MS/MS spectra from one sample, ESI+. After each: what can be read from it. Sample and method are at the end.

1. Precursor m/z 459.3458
**large [above 10% of base peak]** 145.100 [C11H13+],173.130,177.163 [C13H21+],187.147 [C14H19+],189.163 [C14H21+],201.163 [C15H21+],233.153 [C15H21O2+],247.169 [C16H23O2+],395.330 [C28H43O+ (CH2O2 + H2O lost)],413.340 [C28H45O2+ (CH2O2 lost)],423.324 [C29H43O2+ (2 H2O lost)],441.336 [C29H45O3+ (H2O lost)],442.339,459.347 [C29H47O4+ (precursor)]
**small [below 10%]** 95.085 [C7H11+],119.085 [C9H11+],121.100 [C9H13+],133.100 [C10H13+],147.115 [C11H15+],159.117 [C12H15+],161.132 [C12H17+],163.147 [C12H19+],175.147 [C13H19+],178.167,185.132 [C14H17+],193.159 [C13H21O+],203.179 [C15H23+],205.158 [C14H21O+],219.137 [C14H19O2+],221.152 [C14H21O2+],229.195 [C17H25+],234.156,377.319 [C28H41+ (CH6O4 lost)],424.327,425.336,443.350
-> Composition C29H47O4+; not identified further. Retention 6.5 min.

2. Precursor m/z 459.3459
**large [above 10% of base peak]** 145.101 [C11H13+],173.132 [C13H17+],175.147 [C13H19+],177.163 [C13H21+],187.147 [C14H19+],189.163 [C14H21+],201.163 [C15H21+],203.177 [C15H23+],233.153 [C15H21O2+],247.169 [C16H23O2+],395.332,413.339 [C28H45O2+ (CH2O2 lost)],423.325 [C29H43O2+ (2 H2O lost)],424.327,441.334 [C29H45O3+ (H2O lost)],442.341 [C29H46O3+•],459.346 [C29H47O4+ (precursor)]
**small [below 10%]** 119.084 [C9H11+],121.101 [C9H13+],133.102,147.116 [C11H15+],149.132 [C11H17+],159.117 [C12H15+],161.131 [C12H17+],185.134,193.158 [C13H21O+],205.161,207.137 [C13H19O2+],219.137 [C14H19O2+],221.153 [C14H21O2+],234.157,235.165,251.162 [C15H23O3+],377.319 [C28H41+ (CH6O4 lost)],425.342,443.347
-> Composition C29H47O4+; not identified further. Retention 6.5 min.

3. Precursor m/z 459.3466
**large [above 10% of base peak]** 119.086,133.101 [C10H13+],145.102,147.117 [C11H15+],149.134,159.117 [C12H15+],161.132 [C12H17+],173.132 [C13H17+],175.146 [C13H19+],177.163 [C13H21+],187.148 [C14H19+],189.163 [C14H21+],201.163 [C15H21+],203.177 [C15H23+],204.181,205.123,219.136 [C14H19O2+],233.153 [C15H21O2+],234.160 [C15H22O2+•],247.169 [C16H23O2+],285.242 [C17H33O3+ (C12H14O lost)],395.333,413.026,413.340 [C28H45O2+ (CH2O2 lost)],423.326 [C29H43O2+ (2 H2O lost)],441.335 [C29H45O3+ (H2O lost)],442.336,457.292,457.328,459.348 [C29H47O4+ (precursor)]
**small [below 10%]** 95.084 [C7H11+],205.157 [C14H21O+],207.137 [C13H19O2+],235.167 [C15H23O2+],248.175,424.328
-> Composition C29H47O4+; not identified further. Retention 6.5 min.

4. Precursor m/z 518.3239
**large [above 10% of base peak]** 104.106 [C5H14NO+],184.073 [C5H15NO4P+],518.323 [C26H49NO7P+ (precursor)]
**small [below 10%]** 105.109,125.000 [C2H6O4P+],185.077,258.105,500.314 [C26H47NO6P+ (H2O lost)]
-> Lipid: LPC 18:3 (C26H48NO7P, [M+H]+). Retention 6.5 min.

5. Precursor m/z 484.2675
**large [above 10% of base peak]** 299.257 [C18H35O3+ (C3H8NO6P lost)],300.259,379.221 [C18H36O6P+ (C3H7NO3 lost)],466.259,484.266 [C21H43NO9P+ (precursor)]
**small [below 10%]** 88.039 [C3H6NO2+],98.984 [H4O4P+],106.049 [C3H8NO3+],155.007,173.018,312.252 [C18H34NO3+ (C3H9O6P lost)],380.226
-> Composition C21H43NO9P+; not identified further. Retention 6.5 min.

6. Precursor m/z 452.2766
**large [above 10% of base peak]** 280.259,311.259 [C19H35O3+ (C2H8NO4P lost)],312.263,434.265 [C21H41NO6P+ (H2O lost)],435.293,452.273 [C21H43NO7P+ (precursor)]
**small [below 10%]** 95.085 [C7H11+],109.101 [C8H13+],125.099,131.084 [C10H11+],145.100 [C11H13+],155.012,167.064,169.105,175.147 [C13H19+],185.131 [C14H17+],196.120,199.143,216.055,251.185,262.120 [C11H21NO4P+ (C10H22O3 lost)],299.257 [C18H35O3+ (C3H8NO4P lost)],314.083,316.198,379.315,391.216,396.286 [C19H43NO5P+ (C2O2 lost)],397.156,408.302,409.227,410.843,415.278,417.119,419.296,434.773,450.320
-> Fragments are those of a lysophosphatidylethanolamine. Mass fits LPE 16:1, C21H42NO7P, as [M+H]+. Retention 6.6 min.

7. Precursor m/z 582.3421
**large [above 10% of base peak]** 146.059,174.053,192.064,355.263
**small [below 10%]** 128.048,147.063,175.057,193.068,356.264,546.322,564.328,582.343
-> Unassigned. Retention 6.6 min.

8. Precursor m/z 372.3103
**large [above 10% of base peak]** 85.029 [C4H5O2+],372.312 [C21H42NO4+ (precursor)]
**small [below 10%]** 81.066,86.059 [C4H8NO+],93.069 [C7H9+],114.094,121.100 [C9H13+],122.060 [C7H8NO+],132.066 [C5H10NO3+],133.102,137.043,138.102,149.099,164.110,176.118,179.142 [C12H19O+ (C9H23NO3 lost)],211.208,215.179,236.268,256.153,279.280,294.282,308.294 [C20H38NO+ (CH2O2 + H2O lost)],313.234 [C18H33O4+ (C3H9N lost)],332.310,334.269,351.177,353.036,353.248,354.262,354.298 [C21H40NO3+ (H2O lost)],355.180,355.315,357.700,370.253,370.319
-> Composition C21H42NO4+; not identified further. Retention 6.8 min.

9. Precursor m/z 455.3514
**large [above 10% of base peak]** 95.086 [C7H11+],135.117 [C10H15+],189.164 [C14H21+],191.179 [C14H23+],261.186 [C17H25O2+ (C13H22O lost)],289.215 [C19H29O2+ (C11H18O lost)],419.329 [C30H43O+ (2 H2O lost)],437.341 [C30H45O2+ (H2O lost)],455.352 [C30H47O3+ (precursor)]
**small [below 10%]** 119.084 [C9H11+],121.101 [C9H13+],133.099,145.099,147.115,149.130,159.118,173.136,177.160,193.156 [C13H21O+],201.166,207.173 [C14H23O+],215.180 [C16H23+],219.172 [C15H23O+],231.174 [C16H23O+],271.204 [C19H27O+ (C11H20O2 lost)],285.220 [C20H29O+ (C10H18O2 lost)],287.195,301.214 [C20H29O2+ (C10H18O lost)],315.230 [C21H31O2+ (C9H16O lost)],397.313,409.341,438.340,441.331,452.346,453.280,453.332
-> Composition C30H47O3+; not identified further. Retention 6.8 min.

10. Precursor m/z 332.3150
**large [above 10% of base peak]** 284.293 [C18H38NO+ (CH4O2 lost)],332.315 [C19H42NO3+ (precursor)]
**small [below 10%]** 95.086 [C7H11+],118.082,122.080 [C4H12NO3+],131.089,137.059,149.062,177.161,199.118,213.164,227.118,241.805,242.208,249.152,256.322,258.155,261.209,267.166,269.889,270.281,284.213,285.298,300.288 [C18H38NO2+ (CH4O lost)],314.305 [C19H40NO2+ (H2O lost)],321.652,323.082,327.148,328.038,330.301
-> Composition C19H42NO3+; not identified further. Retention 6.8 min.

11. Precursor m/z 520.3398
**large [above 10% of base peak]** 104.107 [C5H14NO+],184.073 [C5H15NO4P+],520.340 [C26H51NO7P+ (precursor)]
**small [below 10%]** 124.999 [C2H6O4P+],185.076,337.273 [C21H37O3+ (C5H14NO4P lost)],502.328 [C26H49NO6P+ (H2O lost)]
-> lysophosphatidylcholine; LPC 18:2; C26H50NO7P; [M+H]+. Retention 6.9 min.

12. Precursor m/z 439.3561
**large [above 10% of base peak]** 121.100 [C9H13+],155.012,173.019,177.162 [C13H21+],189.164 [C14H21+],203.177 [C15H23+],215.178 [C16H23+],439.358 [C30H47O2+ (precursor)]
**small [below 10%]** 79.054 [C6H7+],95.086 [C7H11+],123.116 [C9H15+],133.102,137.135,147.115 [C11H15+],149.133 [C11H17+],159.115 [C12H15+],163.149 [C12H19+],173.134,175.147 [C13H19+],185.129,187.144,190.170,201.168,205.193 [C15H25+],213.162 [C16H21+],217.197,219.171,229.046,229.193 [C17H25+],247.171,249.178,299.257,331.259,421.342 [C30H45O+ (H2O lost)],423.327,437.339
-> Composition C30H47O2+; not identified further. Retention 7.0 min.
Candidates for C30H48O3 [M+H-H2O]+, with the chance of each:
  Bryonolic acid, CC1(C(=O)O)CCC2(C)CCC3(C)C4=C(CCC3(C)C2C1)C1(C)CCC(O)C(C)(C)C1CC4: 0.16
  Oleanolic acid, CC1(C)CCC2(C(=O)O)CCC3(C)C(=CCC4C5(C)CCC(O)C(C)(C)C5CCC43C)C2C1: 0.08
  Katonic acid, CC1(C(=O)O)CCC2(C)CCC3(C)C(=CCC4C5(C)CCC(O)C(C)(C)C5CCC43C)C2C1: 0.07
  none of these: 0.69

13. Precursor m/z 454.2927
**large [above 10% of base peak]** 313.273 [C19H37O3+ (C2H8NO4P lost)],314.276,454.291 [C21H45NO7P+ (precursor)]
-> Level 3: LPE 16:0 | C21H44NO7P | [M+H]+. The spectrum gives chain length, not branching or attachment site. Retention 7.0 min.

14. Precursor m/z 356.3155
**large [above 10% of base peak]** 100.077,256.264 [C16H34NO+ (C5H8O2 lost)],338.306 [C21H40NO2+ (H2O lost)],356.316 [C21H42NO3+ (precursor)]
**small [below 10%]** 81.071,85.099,97.102,101.060,109.101 [C8H13+],112.071,135.115 [C10H15+],139.148 [C10H19+],153.129,182.079,186.110 [C9H16NO3+ (C12H26 lost)],207.042,245.224 [C18H29+ (C3H13NO3 lost)],255.177,256.191 [C14H26NO3+ (C7H16 lost)],257.265,259.167,263.199,266.296,294.279 [C19H36NO+ (C2H6O2 lost)],295.138,296.184,310.265,315.083,315.117,320.292 [C21H38NO+ (2 H2O lost)],324.120,334.967,335.107,337.223,339.336,340.301
-> Composition C21H42NO3+; not identified further. Retention 7.0 min.

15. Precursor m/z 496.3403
**large [above 10% of base peak]** 184.072 [C5H15NO4P+],496.340 [C24H51NO7P+ (precursor)]
**small [below 10%]** 124.999 [C2H6O4P+],185.074,313.273 [C19H37O3+ (C5H14NO4P lost)],314.277
-> Composition C24H51NO7P+; not identified further. Retention 7.1 min.

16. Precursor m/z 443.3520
**large [above 10% of base peak]** 119.086,121.102 [C9H13+],123.115,133.100 [C10H13+],135.116 [C10H15+],145.101 [C11H13+],147.116 [C11H15+],149.133,161.132 [C12H17+],173.132 [C13H17+],175.147 [C13H19+],177.162 [C13H21+],189.164 [C14H21+],199.146,201.161,215.179 [C16H23+],219.173 [C15H23O+],249.183 [C16H25O2+ (C13H22O lost)],407.332 [C29H43O+ (2 H2O lost)],425.341 [C29H45O2+ (H2O lost)],426.344,443.351 [C29H47O3+ (precursor)]
**small [below 10%]** 95.085 [C7H11+],107.085 [C8H11+],131.085,187.145,203.179 [C15H23+],207.172,231.167,231.207,235.164,241.192,247.170,343.262 [C23H35O2+ (C6H12O lost)],423.330,427.357
-> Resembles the [M+H-H2O]+ spectrum of Hyodeoxycholic acid (CC(CCC(=O)O)C1CCC2C3CC(O)C4CC(O)CCC4(C)C3CCC12C, m/z 375.2894); the precursor differs by +C5H8. That gives C29H47O3+. The link is tentative. Retention 7.2 min.

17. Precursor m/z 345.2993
**large [above 10% of base peak]** 83.085 [C6H11+],95.087,97.102 [C7H13+],121.101 [C9H13+],133.101 [C10H13+],135.112,245.225 [C18H29+ (C2H12O4 lost)],263.237 [C18H31O+ (C2H10O3 lost)],281.250,327.290 [C20H39O3+ (H2O lost)],328.288
**small [below 10%]** 91.055 [C7H7+],93.069 [C7H9+],97.066,105.066,107.053,107.084 [C8H11+],111.116 [C8H15+],119.082,121.050 [C4H9O4+],124.995,125.131 [C9H17+],137.098,137.134,147.113,163.145,185.152 [C11H21O2+ (C9H20O2 lost)],193.156,213.950,236.177,244.128,244.875,309.283,327.220,329.296,343.150
-> C20H41O4+; most likely C20H40O4 as [M+H]+. No structure assigned. Retention 7.3 min.

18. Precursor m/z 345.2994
**large [above 10% of base peak]** 95.085 [C7H11+],109.100 [C8H13+],121.106,135.118,151.149,171.133,245.228,263.234 [C18H31O+ (C2H10O3 lost)],281.247 [C18H33O2+ (C2H8O2 lost)],282.246,310.279,310.306,327.288 [C20H39O3+ (H2O lost)],328.296
**small [below 10%]** 81.069 [C6H9+],97.104,125.135,133.097,135.000,137.101,138.133,149.134,154.987,177.168,189.165,189.183 [C11H25O2+ (C9H16O2 lost)],202.120,207.175,241.110,246.983,281.214,284.900,307.740,309.282,325.204,330.887
-> Composition C20H41O4+; not identified further. Retention 7.3 min.

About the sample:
Species: Mus musculus
MS platform: Bruker impact HD (Q-TOF)
Study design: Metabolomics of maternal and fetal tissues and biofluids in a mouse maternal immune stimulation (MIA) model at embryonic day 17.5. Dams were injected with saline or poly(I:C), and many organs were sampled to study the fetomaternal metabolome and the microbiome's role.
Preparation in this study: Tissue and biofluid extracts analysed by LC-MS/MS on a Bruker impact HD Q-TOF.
Material: feces
Treatment: saline (vehicle control)
Time: embryonic day 17.5
Dataset: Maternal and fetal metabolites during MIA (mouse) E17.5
